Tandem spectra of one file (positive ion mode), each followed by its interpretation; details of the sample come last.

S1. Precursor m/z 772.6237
184.0736:100[C5H15NO4P+] 341.3046:3 342.3088:4 631.5585:10 772.6241:2[C44H87NO7P+ precursor]
Call: Lipid: PC O-36:2 (C44H86NO7P, [M+H]+).

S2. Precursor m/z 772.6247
184.0735:100[C5H15NO4P+] 342.3076:3 631.5601:16
Call: [M+H]+ of PC O-36:2, C44H86NO7P (rule-based lipid annotation).

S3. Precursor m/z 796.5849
57.0702:2 67.0544:4[C5H7+] 69.0702:2 81.0702:8[C6H9+] 83.0856:2 93.0700:5[C7H9+] 95.0857:8[C7H11+] 107.0858:4[C8H11+] 109.1011:6[C8H13+] 121.1014:6[C9H13+] 123.1171:2 135.1172:4[C10H15+] 184.0735:100[C5H15NO4P+] 205.1946:6[C15H25+] 293.2842:5[C20H37O+] 367.3207:47[C23H43O3+] 655.5667:99[C43H75O4+ (loss of C2H8NO4P)]
Call: The ion is C45H83NO8P+. Likely class: Glycerophospholipids. Estimated probability 0.99.

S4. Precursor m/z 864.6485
184.0736:100[C5H15NO4P+]
Call: Ion C50H91NO8P+, likely [M+H]+ of C50H90NO8P; structure open. Likely class: Glycerophospholipids. Estimated probability 0.93.

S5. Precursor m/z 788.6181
184.0735:100[C5H15NO4P+] 788.6161:3[C44H87NO8P+ precursor]
Call: [M+H]+ of PC 36:1, C44H86NO8P. Estimated probability 0.97.

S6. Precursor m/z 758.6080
184.0736:100[C5H15NO4P+] 617.5519:9[C40H73O4+ (loss of C3H12NO3P)]
Call: Ion C43H85NO7P+, likely [M+H]+ of C43H84NO7P; structure open. Likely class: Glycerophospholipids. Estimated probability 0.98.

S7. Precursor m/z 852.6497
184.0735:100[C5H15NO4P+] 274.7903:5 392.9906:5 496.3981:5[C29H54NO5+] 573.6011:5
Call: The ion is C49H91NO8P+. Likely class: Glycerophospholipids. Estimated probability 0.94.

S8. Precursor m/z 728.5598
57.0704:2 67.0545:7[C5H7+] 69.0701:8[C5H9+] 81.0699:11[C6H9+] 83.0856:8[C6H11+] 95.0857:13[C7H11+] 97.0649:4[C6H9O+] 97.1013:7[C7H13+] 109.1013:10[C8H13+] 111.1169:2 121.1014:8[C9H13+] 123.1169:6[C9H15+] 133.1017:3 135.1172:7[C10H15+] 247.2421:2 266.2840:5[C18H36N+] 279.2680:2 307.3017:4 337.2739:100[C21H37O3+] 339.2896:54[C21H39O3+] 364.2609:17[C18H39NO4P+] 365.3052:81[C23H41O3+] 390.2763:14[C20H41NO4P+] 392.2933:24[C20H43NO4P+] 587.5352:5
Call: Ion C41H79NO7P+, likely [M+H]+ of C41H78NO7P; structure open. Likely class: Glycerophospholipids. Estimated probability 0.97.

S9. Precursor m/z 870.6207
81.9163:7 139.8336:7 424.0166:9 425.4676:8 685.6114:100[C45H81O4+ (loss of C3H8NO6P)] 706.3560:9
Call: PS 42:3, C48H88NO10P, [M+H]+; phosphatidylserine by its class-specific fragments.

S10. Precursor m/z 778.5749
63.9572:5 81.0699:6[C6H9+] 116.1435:44[C7H18N+] 261.9973:5 328.8975:5 387.2891:7[C25H39O3+] 389.3050:100[C25H41O3+] 390.2765:25[C20H41NO4P+] 488.8920:5 520.6370:6 577.5278:5 597.8480:6
Call: The ion is C45H81NO7P+. Likely class: Glycerophospholipids. Estimated probability 0.92.

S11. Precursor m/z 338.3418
57.0701:17[C4H9+] 69.0701:13[C5H9+] 71.0858:14[C5H11+] 81.0699:20[C6H9+] 83.0855:28[C6H11+] 85.1013:6[C6H13+] 86.0598:5[C4H8NO+] 95.0855:16[C7H11+] 97.1012:32[C7H13+] 100.0759:7[C5H10NO+] 109.1015:7[C8H13+] 111.0803:4[C7H11O+] 111.1170:14[C8H15+] 114.0916:12[C6H12NO+] 121.1015:7[C9H13+] 123.1169:16[C9H15+] 125.0961:5[C8H13O+] 125.1324:6[C9H17+] 128.1069:6[C7H14NO+] 135.1170:19[C10H15+] 139.1116:6[C9H15O+ (loss of C13H29N)] 149.1327:14[C11H17+ (loss of C11H27NO)] 163.1476:7[C12H19+ (loss of C10H25NO)] 170.1545:4[C10H20NO+ (loss of C12H24)] 177.1635:4[C13H21+ (loss of C9H23NO)] 303.3051:38[C22H39+ (loss of H2O + NH3)] 321.3149:37[C22H41O+ (loss of NH3)] 338.3418:100[C22H44NO+ precursor]
Call: Lipid FA 22:1 amide (C22H43NO, [M+H]+), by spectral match. The chain is known only by its carbons and double bonds. Belongs to fatty acid amide.

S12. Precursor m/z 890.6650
153.8453:4 184.0737:100[C5H15NO4P+] 185.2069:4 259.7946:5 309.7527:4 356.3763:4 690.2861:4 727.0369:4
Call: PC 44:6, C52H92NO8P, [M+H]+; phosphatidylcholine by its class-specific fragments. Only the total of carbons and double bonds is known.

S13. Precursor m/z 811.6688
86.0966:3 146.9820:2 184.0735:100[C5H15NO4P+]
Call: [M+H]+ of SM 42:3;O2, C47H91N2O6P. Estimated probability 0.99.

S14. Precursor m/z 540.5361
256.2630:26[C16H34NO+] 311.2925:9 521.0920:6 540.5377:100[C34H70NO3+ precursor]
Call: The ion is C34H70NO3+. Estimated probability 0.99.

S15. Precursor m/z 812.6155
86.0965:3 184.0735:100[C5H15NO4P+] 185.0771:10
Call: [M+H]+ of PC 38:3, C46H86NO8P (rule-based lipid annotation).

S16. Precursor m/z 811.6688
86.0966:3 146.9821:5 184.0736:100[C5H15NO4P+] 628.5336:4 752.5357:3
Call: [M+H]+ of SM 42:3;O2, C47H91N2O6P. Estimated probability 0.99.

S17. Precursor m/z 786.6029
184.0735:100[C5H15NO4P+] 185.0772:8
Call: The ion is C44H85NO8P+. Likely class: Glycerophospholipids. Estimated probability 1.00.

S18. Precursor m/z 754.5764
67.0544:3 69.0702:2 81.0699:5[C6H9+] 83.0855:4[C6H11+] 95.0856:8[C7H11+] 97.1013:3 107.0856:3 109.1014:4[C8H13+] 121.1010:3 123.1169:2 292.3007:3 339.2892:4 365.3051:100[C23H41O3+] 390.2764:25[C20H41NO4P+] 391.3184:2 613.5509:4
Call: The ion is C43H81NO7P+. Likely class: Glycerophospholipids. Estimated probability 0.99.

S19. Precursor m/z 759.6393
86.0965:2 184.0735:100[C5H15NO4P+] 618.5550:3
Call: [M+H]+ of SM 38:1;O2, C43H87N2O6P. Estimated probability 1.00.

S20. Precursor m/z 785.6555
184.0736:100[C5H15NO4P+]
Call: [M+H]+ of SM 40:2;O2, C45H89N2O6P. Estimated probability 0.91.

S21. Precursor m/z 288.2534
70.0653:3[C4H8N+] 88.0758:51[C4H10NO+] 106.0864:100[C4H12NO2+ (loss of C12H22O)] 227.2009:18[C14H27O2+ (loss of C2H7NO)] 270.2421:3[C16H32NO2+ (loss of H2O)] 288.2538:31[C16H34NO3+ precursor]
Call: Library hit: Lauryl diethanolamide; C16H33NO3; [M+H]+; CCCCCCCCCCCC(=O)N(CCO)CCO. Chain, branch and double-bond positions are not determined. Class: Lipids and lipid-like molecules > Fatty Acyls.

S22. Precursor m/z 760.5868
184.0735:100[C5H15NO4P+]
Call: Ion C42H83NO8P+, likely [M+H]+ of C42H82NO8P; structure open. Likely class: Glycerophospholipids. Estimated probability 0.93.

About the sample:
Organism or sample type: Homo sapiens
Mass spectrometer: Thermo Q Exactive Orbitrap
Run details: strain: LNCaP AI; method: positive polarity, reversed-phase C18; extract: butanol-methanol (1:1); material: LNCaP AI cells; chromatography: Reversed phase; Acquity CSH C18 (100 x 2.1mm, 1.7um)
Data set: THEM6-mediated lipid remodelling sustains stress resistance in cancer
